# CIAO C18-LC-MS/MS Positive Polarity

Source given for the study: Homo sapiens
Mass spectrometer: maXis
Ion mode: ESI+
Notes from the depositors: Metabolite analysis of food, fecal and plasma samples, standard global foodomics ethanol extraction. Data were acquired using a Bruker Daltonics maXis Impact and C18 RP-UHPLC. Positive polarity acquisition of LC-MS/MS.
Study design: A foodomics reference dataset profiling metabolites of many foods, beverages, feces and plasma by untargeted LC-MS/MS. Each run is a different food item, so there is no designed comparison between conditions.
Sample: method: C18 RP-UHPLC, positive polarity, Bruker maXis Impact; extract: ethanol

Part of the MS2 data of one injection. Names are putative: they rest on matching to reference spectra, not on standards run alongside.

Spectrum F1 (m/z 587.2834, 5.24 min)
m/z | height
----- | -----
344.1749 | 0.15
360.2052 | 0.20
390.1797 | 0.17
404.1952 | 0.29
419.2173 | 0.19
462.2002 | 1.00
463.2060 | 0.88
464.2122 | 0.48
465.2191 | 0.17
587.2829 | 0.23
Ion C33H39N4O6+, likely [M+H]+ of C33H38N4O6; structure open. Class: Tetrapyrroles and derivatives. Confidence 0.91.
Annotated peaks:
m/z 587.2829 C33H39N4O6+ precursor
m/z 462.2002 C26H28N3O5+
m/z 419.2173 C22H31N2O6+
m/z 404.1952 C24H26N3O3+
m/z 390.1797 C23H24N3O3+
m/z 360.2052 C23H26N3O+
m/z 344.1749 C22H22N3O+
Structure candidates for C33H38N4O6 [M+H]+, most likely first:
C=CC1=C(C)C(=O)NC1=CC1=NC(=Cc2[nH]c(CC3NC(=O)C(CC)=C3C)c(C)c2CCC(=O)O)C(CCC(=O)O)=C1C (in silico) (0.12)
something else (0.88)

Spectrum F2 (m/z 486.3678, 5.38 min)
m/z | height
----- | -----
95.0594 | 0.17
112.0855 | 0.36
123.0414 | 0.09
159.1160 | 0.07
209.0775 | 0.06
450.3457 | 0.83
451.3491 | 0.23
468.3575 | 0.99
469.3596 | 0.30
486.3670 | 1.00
Ion C29H48N3O3+, likely [M+H]+ of C29H47N3O3; structure open. Class: Steroids and steroid derivatives. Confidence 0.93.
Annotated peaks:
m/z 486.3670 C29H48N3O3+ precursor
m/z 468.3575 C29H46N3O2+ loss of H2O
m/z 450.3457 C29H44N3O+ loss of 2 H2O
m/z 159.1160 C12H15+
m/z 95.0594 C5H7N2+
Structure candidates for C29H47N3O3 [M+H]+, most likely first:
CC(CCC(=O)NCCc1cnc[nH]1)C1CCC2C3CC(O)C4CC(O)CCC4(C)C3CCC12C (in silico) (0.10)
something else (0.90)

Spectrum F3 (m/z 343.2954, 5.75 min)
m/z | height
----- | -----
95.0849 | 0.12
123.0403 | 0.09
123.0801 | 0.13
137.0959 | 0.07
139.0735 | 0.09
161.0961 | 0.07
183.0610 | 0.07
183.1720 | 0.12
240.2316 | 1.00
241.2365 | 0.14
The ion is C19H39N2O3+. Class: Carboxylic acids and derivatives. Confidence 0.99.
Annotated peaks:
m/z 240.2316 C15H30NO+
m/z 161.0961 C11H13O+
m/z 137.0959 C9H13O+
m/z 95.0849 C7H11+

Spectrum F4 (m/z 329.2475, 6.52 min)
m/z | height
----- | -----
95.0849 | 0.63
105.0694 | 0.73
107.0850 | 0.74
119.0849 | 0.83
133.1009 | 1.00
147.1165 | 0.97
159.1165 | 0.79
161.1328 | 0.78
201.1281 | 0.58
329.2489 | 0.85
Tentative: FA 22:6 (C22H32O2, [M+H]+). Class: fatty acid.
Annotated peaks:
m/z 329.2489 C22H33O2+ precursor
m/z 161.1328 C12H17+
m/z 159.1165 C12H15+
m/z 147.1165 C11H15+
m/z 133.1009 C10H13+
m/z 119.0849 C9H11+
m/z 107.0850 C8H11+
m/z 105.0694 C8H9+
m/z 95.0849 C7H11+

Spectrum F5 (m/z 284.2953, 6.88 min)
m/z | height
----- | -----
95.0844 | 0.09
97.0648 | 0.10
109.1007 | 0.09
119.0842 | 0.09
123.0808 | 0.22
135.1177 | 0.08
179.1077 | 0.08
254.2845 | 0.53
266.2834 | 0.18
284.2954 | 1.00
The ion is C18H38NO+. Confidence 1.00.
Annotated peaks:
m/z 284.2954 C18H38NO+ precursor
m/z 266.2834 C18H36N+ loss of H2O
m/z 254.2845 C17H36N+ loss of CH2O
m/z 109.1007 C8H13+
m/z 97.0648 C6H9O+
m/z 95.0844 C7H11+

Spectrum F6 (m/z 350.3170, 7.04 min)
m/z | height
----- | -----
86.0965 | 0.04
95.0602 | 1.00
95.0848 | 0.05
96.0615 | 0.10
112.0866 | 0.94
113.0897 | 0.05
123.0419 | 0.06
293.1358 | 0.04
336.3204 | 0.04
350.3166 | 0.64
Ion C21H40N3O+, likely [M+H]+ of C21H39N3O; structure open. Class: Fatty Acyls. Confidence 0.96.
Annotated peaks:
m/z 350.3166 C21H40N3O+ precursor
m/z 112.0866 C5H10N3+
m/z 95.0848 C7H11+
m/z 95.0602 C5H7N2+
m/z 86.0965 C5H12N+

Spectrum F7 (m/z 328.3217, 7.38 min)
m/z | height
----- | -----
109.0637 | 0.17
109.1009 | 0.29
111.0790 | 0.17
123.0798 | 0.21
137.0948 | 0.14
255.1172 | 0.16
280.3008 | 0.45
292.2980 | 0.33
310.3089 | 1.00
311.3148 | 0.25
The ion is C20H42NO2+. Confidence 0.98.
Annotated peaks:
m/z 310.3089 C20H40NO+ loss of H2O
m/z 292.2980 C20H38N+ loss of 2 H2O
m/z 137.0948 C9H13O+
m/z 109.1009 C8H13+
m/z 109.0637 C7H9O+

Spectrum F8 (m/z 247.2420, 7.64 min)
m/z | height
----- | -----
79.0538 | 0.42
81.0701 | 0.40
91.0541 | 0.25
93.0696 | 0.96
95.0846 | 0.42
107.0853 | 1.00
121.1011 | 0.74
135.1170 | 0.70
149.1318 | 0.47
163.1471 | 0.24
The ion is C18H31+. Confidence 1.00.
Annotated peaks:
m/z 163.1471 C12H19+ loss of C6H12
m/z 149.1318 C11H17+ loss of C7H14
m/z 135.1170 C10H15+
m/z 121.1011 C9H13+
m/z 107.0853 C8H11+
m/z 95.0846 C7H11+
m/z 93.0696 C7H9+
m/z 91.0541 C7H7+
m/z 81.0701 C6H9+
m/z 79.0538 C6H7+

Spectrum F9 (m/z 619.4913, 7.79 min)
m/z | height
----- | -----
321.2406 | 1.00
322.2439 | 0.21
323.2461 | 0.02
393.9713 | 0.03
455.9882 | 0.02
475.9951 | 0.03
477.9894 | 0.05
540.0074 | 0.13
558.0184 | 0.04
The ion is C36H68NaO6+. Confidence 0.90.

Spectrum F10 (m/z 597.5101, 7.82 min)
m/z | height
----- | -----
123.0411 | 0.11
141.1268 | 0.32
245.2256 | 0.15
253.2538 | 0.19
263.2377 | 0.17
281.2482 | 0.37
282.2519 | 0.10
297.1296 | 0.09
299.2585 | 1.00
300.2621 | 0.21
The ion is C36H69O6+. Confidence 0.94.
Annotated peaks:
m/z 299.2585 C18H35O3+
m/z 281.2482 C18H33O2+
m/z 263.2377 C18H31O+
m/z 245.2256 C18H29+
m/z 141.1268 C9H17O+

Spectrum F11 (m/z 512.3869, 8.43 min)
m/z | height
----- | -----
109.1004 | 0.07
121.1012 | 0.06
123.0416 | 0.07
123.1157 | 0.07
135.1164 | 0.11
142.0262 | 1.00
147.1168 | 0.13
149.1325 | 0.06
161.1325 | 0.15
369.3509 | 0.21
Ion C29H55NO4P+, likely [M+H]+ of C29H54NO4P; structure open. Class: Steroids and steroid derivatives. Confidence 0.77.
Annotated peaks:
m/z 369.3509 C27H45+
m/z 161.1325 C12H17+
m/z 149.1325 C11H17+
m/z 147.1168 C11H15+
m/z 142.0262 C2H9NO4P+
m/z 135.1164 C10H15+
m/z 123.1157 C9H15+
m/z 121.1012 C9H13+
m/z 109.1004 C8H13+
Structure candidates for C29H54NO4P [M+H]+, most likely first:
CC(C)CCCC(C)C1CCC2C3CCC4CC(OP(=O)(O)OCCN)CCC4(C)C3CCC12C (in silico) (0.16)
something else (0.84)

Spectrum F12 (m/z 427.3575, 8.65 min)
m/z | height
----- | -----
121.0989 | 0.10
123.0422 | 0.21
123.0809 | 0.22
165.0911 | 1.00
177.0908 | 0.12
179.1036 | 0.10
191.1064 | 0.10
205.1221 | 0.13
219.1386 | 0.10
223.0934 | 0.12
The ion is C29H47O2+. Class: Prenol lipids. Confidence 0.97.
Annotated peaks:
m/z 219.1386 C14H19O2+
m/z 205.1221 C13H17O2+
m/z 191.1064 C12H15O2+
m/z 177.0908 C11H13O2+
m/z 165.0911 C10H13O2+

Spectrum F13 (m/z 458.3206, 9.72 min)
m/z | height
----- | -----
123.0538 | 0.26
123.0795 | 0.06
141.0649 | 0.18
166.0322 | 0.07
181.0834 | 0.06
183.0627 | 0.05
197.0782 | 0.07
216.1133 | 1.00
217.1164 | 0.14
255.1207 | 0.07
Unknown.

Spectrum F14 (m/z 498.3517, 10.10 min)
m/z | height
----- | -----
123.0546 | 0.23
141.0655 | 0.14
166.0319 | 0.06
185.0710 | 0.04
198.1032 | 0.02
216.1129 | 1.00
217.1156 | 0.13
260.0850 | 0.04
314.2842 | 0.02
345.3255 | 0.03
Unknown.

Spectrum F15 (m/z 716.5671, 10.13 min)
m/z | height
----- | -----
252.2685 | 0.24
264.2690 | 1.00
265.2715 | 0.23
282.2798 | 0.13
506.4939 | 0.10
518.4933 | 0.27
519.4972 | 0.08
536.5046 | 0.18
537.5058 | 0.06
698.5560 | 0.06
Ion C40H78NO9+, likely [M+H]+ of C40H77NO9; structure open. Class: Sphingolipids. Confidence 0.97.
Annotated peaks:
m/z 698.5560 C40H76NO8+ loss of H2O
m/z 536.5046 C34H66NO3+
m/z 518.4933 C34H64NO2+
m/z 506.4939 C33H64NO2+
m/z 282.2798 C18H36NO+
m/z 264.2690 C18H34N+
m/z 252.2685 C17H34N+

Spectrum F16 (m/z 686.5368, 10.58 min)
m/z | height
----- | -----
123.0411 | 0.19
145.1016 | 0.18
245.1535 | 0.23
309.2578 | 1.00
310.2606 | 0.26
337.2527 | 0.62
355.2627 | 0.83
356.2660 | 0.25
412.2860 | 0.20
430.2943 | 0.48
Ion C42H72NO6+, likely [M+H]+ of C42H71NO6; structure open. Class: Steroids and steroid derivatives. Confidence 0.93.
Annotated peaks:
m/z 430.2943 C26H40NO4+
m/z 355.2627 C24H35O2+
m/z 337.2527 C24H33O+
m/z 309.2578 C23H33+
m/z 245.1535 C16H21O2+
m/z 145.1016 C11H13+
Structure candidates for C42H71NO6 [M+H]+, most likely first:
CCCCCCCCCCCCCCCC(=O)OC1CCC2(C)C(CCC3C2CC(=O)C2(C)C(C(C)CCC(=O)NCC(=O)O)CCC32)C1 (in silico) (0.22)
something else (0.78)

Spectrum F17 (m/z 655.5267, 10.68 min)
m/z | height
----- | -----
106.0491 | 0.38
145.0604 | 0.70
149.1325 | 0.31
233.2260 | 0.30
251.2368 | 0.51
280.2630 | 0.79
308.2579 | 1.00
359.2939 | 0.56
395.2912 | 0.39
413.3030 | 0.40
Ion C37H71N2O7+, likely [M+H]+ of C37H70N2O7; structure open. Class: Carboxylic acids and derivatives. Confidence 0.94.
Annotated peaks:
m/z 395.2912 C22H39N2O4+
m/z 359.2939 C24H39O2+
m/z 308.2579 C19H34NO2+
m/z 280.2630 C18H34NO+
m/z 251.2368 C17H31O+
m/z 233.2260 C17H29+
m/z 149.1325 C11H17+
m/z 145.0604 C5H9N2O3+
m/z 106.0491 C3H8NO3+
Structure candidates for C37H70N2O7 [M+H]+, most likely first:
CC(C)CCCCCCCCCCCC(=O)OC(CCCCCCCCCCCC(C)C)CC(=O)NCC(=O)NC(CO)C(=O)O (0.49)
NAGlySer 15:0/17:0, CCCCCCCCCCCCCCC(=O)OC(CCCCCCCC)CCCCCCCC(=O)NCC(=O)NC(CO)C(=O)O (0.05)
something else (0.46)

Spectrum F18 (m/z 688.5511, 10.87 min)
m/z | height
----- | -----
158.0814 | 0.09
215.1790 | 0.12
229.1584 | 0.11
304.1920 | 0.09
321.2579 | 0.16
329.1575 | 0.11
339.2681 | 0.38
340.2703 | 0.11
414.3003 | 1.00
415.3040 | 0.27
Ion C42H74NO6+, likely [M+H]+ of C42H73NO6; structure open. Class: Steroids and steroid derivatives. Confidence 0.92.
Annotated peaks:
m/z 414.3003 C26H40NO3+
m/z 339.2681 C24H35O+
m/z 321.2579 C24H33+
m/z 229.1584 C16H21O+
m/z 215.1790 C16H23+
m/z 158.0814 C7H12NO3+
Structure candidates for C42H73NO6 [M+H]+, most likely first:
CCCCCCCCCCCCCCCC(=O)OC1CCC2(C)C(CCC3C2CC(O)C2(C)C(C(C)CCC(=O)NCC(=O)O)CCC32)C1 (0.45)
something else (0.55)

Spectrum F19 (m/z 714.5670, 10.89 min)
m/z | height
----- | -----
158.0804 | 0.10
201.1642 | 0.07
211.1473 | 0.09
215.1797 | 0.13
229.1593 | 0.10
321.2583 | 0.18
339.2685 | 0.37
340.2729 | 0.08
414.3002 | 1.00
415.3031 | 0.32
Ion C44H76NO6+, likely [M+H]+ of C44H75NO6; structure open. Class: Steroids and steroid derivatives. Confidence 0.94.
Annotated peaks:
m/z 414.3002 C26H40NO3+
m/z 339.2685 C24H35O+
m/z 321.2583 C24H33+
m/z 229.1593 C16H21O+
m/z 215.1797 C16H23+
m/z 211.1473 C16H19+
m/z 201.1642 C15H21+
m/z 158.0804 C7H12NO3+
Structure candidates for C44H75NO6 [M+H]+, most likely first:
CCCCCCCCC=CCCCCCCCC(=O)OC1CCC2(C)C(CCC3C2CC(O)C2(C)C(C(C)CCC(=O)NCC(=O)O)CCC32)C1 (in silico) (0.14)
something else (0.86)

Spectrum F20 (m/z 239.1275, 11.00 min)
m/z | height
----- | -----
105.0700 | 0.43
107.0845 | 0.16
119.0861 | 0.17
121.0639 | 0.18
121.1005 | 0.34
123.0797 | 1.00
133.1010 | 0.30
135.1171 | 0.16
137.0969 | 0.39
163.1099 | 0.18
The ion is C13H19O4+. Confidence 0.96.
Annotated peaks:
m/z 135.1171 C10H15+
m/z 133.1010 C10H13+
m/z 121.1005 C9H13+
m/z 121.0639 C8H9O+
m/z 119.0861 C9H11+
m/z 107.0845 C8H11+
m/z 105.0700 C8H9+
Structure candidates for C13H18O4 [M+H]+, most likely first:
CC12C=CC3(OO1)C(C)(C)CCC(=O)C3(C)O2 (0.12)
something else (0.88)

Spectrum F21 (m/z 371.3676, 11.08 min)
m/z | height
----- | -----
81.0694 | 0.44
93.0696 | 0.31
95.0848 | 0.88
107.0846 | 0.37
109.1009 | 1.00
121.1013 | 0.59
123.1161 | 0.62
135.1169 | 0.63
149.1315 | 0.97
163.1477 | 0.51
The ion is C27H47+. Class: Steroids and steroid derivatives. Confidence 1.00.
Annotated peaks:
m/z 163.1477 C12H19+
m/z 149.1315 C11H17+
m/z 135.1169 C10H15+
m/z 123.1161 C9H15+
m/z 121.1013 C9H13+
m/z 109.1009 C8H13+
m/z 107.0846 C8H11+
m/z 95.0848 C7H11+
m/z 93.0696 C7H9+
m/z 81.0694 C6H9+

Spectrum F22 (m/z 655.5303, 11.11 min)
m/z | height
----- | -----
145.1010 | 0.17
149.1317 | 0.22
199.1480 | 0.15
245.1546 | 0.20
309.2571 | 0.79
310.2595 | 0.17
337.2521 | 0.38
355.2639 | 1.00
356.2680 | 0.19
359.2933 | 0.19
Ion C42H71O5+, likely [M+H]+ of C42H70O5; structure open. Class: Steroids and steroid derivatives. Confidence 0.93.
Annotated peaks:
m/z 359.2933 C24H39O2+
m/z 355.2639 C24H35O2+
m/z 337.2521 C24H33O+
m/z 309.2571 C23H33+
m/z 199.1480 C15H19+
m/z 149.1317 C11H17+
m/z 145.1010 C11H13+
Structure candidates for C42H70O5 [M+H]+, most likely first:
12-keto lithocholic acid-oleic acid, CCCCCCCCC=CCCCCCCCC(=O)OC1CCC2(C)C(CCC3C2CC(=O)C2(C)C(C(C)CCC(=O)O)CCC32)C1 (in silico) (0.19)
something else (0.81)

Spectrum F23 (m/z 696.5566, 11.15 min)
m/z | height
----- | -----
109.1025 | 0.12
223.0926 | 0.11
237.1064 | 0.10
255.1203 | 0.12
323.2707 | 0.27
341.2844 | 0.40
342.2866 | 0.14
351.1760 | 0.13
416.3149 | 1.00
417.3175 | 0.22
The ion is C44H74NO5+. Confidence 0.93.
Annotated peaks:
m/z 416.3149 C26H42NO3+
m/z 341.2844 C24H37O+
Structure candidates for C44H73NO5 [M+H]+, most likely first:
CCCCCC=CCC=CCCCCCCCC(=O)OC1CCC2(C)C(CCC3C2CCC2(C)C(C(C)CCC(=O)NCC(=O)O)CCC32)C1 (0.23)
CCCCCC=CCC=CCCCCCCCC(=O)OC(COC(=O)CCCCCCCC=CCCCCCCCCO)Nc1ccccc1 (in silico) (0.03)
something else (0.74)

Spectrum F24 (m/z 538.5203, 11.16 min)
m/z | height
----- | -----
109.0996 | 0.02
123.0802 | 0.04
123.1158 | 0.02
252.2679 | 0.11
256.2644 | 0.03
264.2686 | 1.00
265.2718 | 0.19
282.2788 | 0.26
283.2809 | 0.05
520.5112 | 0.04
Fragments are those of a ceramide. Mass fits Cer 18:1;O2/16:0, C34H67NO3, as [M+H]+.
Annotated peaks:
m/z 282.2788 C18H36NO+
m/z 264.2686 C18H34N+
m/z 252.2679 C17H34N+

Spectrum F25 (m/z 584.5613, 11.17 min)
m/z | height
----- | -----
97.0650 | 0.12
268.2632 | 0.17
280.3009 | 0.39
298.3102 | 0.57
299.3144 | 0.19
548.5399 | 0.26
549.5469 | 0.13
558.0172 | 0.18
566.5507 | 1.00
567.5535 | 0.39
Ion C36H74NO4+, likely [M+H]+ of C36H73NO4; structure open. Class: Sphingolipids. Confidence 0.95.
Annotated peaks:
m/z 566.5507 C36H72NO3+ loss of H2O
m/z 548.5399 C36H70NO2+ loss of 2 H2O
m/z 298.3102 C19H40NO+
m/z 268.2632 C17H34NO+
m/z 97.0650 C6H9O+

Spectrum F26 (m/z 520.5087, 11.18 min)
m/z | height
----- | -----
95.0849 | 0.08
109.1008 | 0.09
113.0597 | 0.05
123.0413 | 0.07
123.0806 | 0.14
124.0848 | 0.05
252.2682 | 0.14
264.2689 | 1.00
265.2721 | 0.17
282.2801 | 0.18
Level 3: Cer 18:1;O2/16:0 | C34H67NO3 | [M+H-H2O]+.
Annotated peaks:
m/z 264.2689 C18H34N+
m/z 252.2682 C17H34N+
m/z 113.0597 C6H9O2+
m/z 109.1008 C8H13+
m/z 95.0849 C7H11+

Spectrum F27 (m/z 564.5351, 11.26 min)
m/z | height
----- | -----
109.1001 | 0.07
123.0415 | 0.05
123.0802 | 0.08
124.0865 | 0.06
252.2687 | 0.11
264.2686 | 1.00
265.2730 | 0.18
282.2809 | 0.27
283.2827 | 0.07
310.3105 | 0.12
The ion is C36H70NO3+. Another ion of the same compound would help confirm this. Confidence 0.97.
Annotated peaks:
m/z 310.3105 C20H40NO+
m/z 264.2686 C18H34N+
m/z 252.2687 C17H34N+
m/z 109.1001 C8H13+

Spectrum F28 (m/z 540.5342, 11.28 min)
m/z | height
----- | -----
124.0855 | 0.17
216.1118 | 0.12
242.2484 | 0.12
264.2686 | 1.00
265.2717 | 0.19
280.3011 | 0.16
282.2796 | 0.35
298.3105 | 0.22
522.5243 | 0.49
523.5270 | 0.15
The ion is C34H70NO3+. Class: Sphingolipids. Confidence 0.98.
Annotated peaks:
m/z 522.5243 C34H68NO2+ loss of H2O
m/z 298.3105 C19H40NO+
m/z 282.2796 C18H36NO+
m/z 264.2686 C18H34N+
m/z 242.2484 C15H32NO+

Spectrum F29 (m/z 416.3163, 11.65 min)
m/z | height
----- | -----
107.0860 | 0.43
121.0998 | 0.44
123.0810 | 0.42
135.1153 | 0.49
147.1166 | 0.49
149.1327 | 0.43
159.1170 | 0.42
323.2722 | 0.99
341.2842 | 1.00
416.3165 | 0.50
The ion is C26H42NO3+. Class: Steroids and steroid derivatives. Confidence 1.00.
Annotated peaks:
m/z 416.3165 C26H42NO3+ precursor
m/z 341.2842 C24H37O+ loss of C2H5NO2
m/z 323.2722 C24H35+ loss of C2H7NO3
m/z 159.1170 C12H15+
m/z 149.1327 C11H17+
m/z 147.1166 C11H15+
m/z 107.0860 C8H11+
